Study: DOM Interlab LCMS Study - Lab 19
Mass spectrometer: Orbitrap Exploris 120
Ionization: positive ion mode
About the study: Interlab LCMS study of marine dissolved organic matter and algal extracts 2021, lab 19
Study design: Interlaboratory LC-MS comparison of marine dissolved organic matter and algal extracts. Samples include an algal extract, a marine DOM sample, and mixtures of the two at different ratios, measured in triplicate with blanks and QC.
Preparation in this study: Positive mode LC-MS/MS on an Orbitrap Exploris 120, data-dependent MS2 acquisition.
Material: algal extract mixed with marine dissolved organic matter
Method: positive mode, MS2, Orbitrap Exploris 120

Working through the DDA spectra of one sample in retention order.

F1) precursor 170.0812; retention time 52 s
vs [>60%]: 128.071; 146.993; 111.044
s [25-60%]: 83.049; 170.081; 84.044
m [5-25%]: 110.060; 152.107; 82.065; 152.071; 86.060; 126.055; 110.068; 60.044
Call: Composition C8H12NO3+; not identified further. Estimated probability 0.99.
Annotated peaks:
- 60.044 = C2H6NO+
- 82.065 = C5H8N+
- 83.049 = C5H7O+
- 84.044 = C4H6NO+
- 86.060 = C4H8NO+
- 110.060 = C6H8NO+
- 111.044 = C6H7O2+
- 126.055 = C6H8NO2+
- 128.071 = C6H10NO2+
- 152.071 = C8H10NO2+
- 170.081 = C8H12NO3+ (precursor)

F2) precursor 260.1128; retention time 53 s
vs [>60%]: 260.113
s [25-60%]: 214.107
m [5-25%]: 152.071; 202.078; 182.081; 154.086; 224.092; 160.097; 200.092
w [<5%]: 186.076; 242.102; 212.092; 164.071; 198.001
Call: Likely formula C11H17NO6 ([M+H]+, ion C11H18NO6+). Estimated probability 0.96.
Annotated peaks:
- 152.071 = C8H10NO2+
- 154.086 = C8H12NO2+
- 160.097 = C7H14NO3+
- 164.071 = C9H10NO2+
- 182.081 = C9H12NO3+
- 186.076 = C8H12NO4+
- 200.092 = C9H14NO4+
- 212.092 = C10H14NO4+
- 214.107 = C10H16NO4+
- 224.092 = C11H14NO4+
- 242.102 = C11H16NO5+
- 260.113 = C11H18NO6+ (precursor)

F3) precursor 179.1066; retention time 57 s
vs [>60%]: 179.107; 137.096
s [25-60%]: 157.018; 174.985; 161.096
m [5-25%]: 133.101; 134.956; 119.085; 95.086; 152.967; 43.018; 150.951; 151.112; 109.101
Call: Composition C11H15O2+; not identified further. Estimated probability 0.98.
Annotated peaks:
- 43.018 = C2H3O+
- 95.086 = C7H11+
- 109.101 = C8H13+
- 119.085 = C9H11+
- 133.101 = C10H13+
- 151.112 = C10H15O+
- 161.096 = C11H13O+
- 179.107 = C11H15O2+ (precursor)

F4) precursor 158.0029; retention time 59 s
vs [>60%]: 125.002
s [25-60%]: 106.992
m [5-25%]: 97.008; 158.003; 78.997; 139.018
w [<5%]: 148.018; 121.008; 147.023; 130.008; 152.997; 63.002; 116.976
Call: No annotation.

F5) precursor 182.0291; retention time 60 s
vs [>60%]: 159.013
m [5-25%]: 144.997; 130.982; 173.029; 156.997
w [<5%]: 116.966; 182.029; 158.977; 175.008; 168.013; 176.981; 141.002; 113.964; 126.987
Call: No confident match or formula.
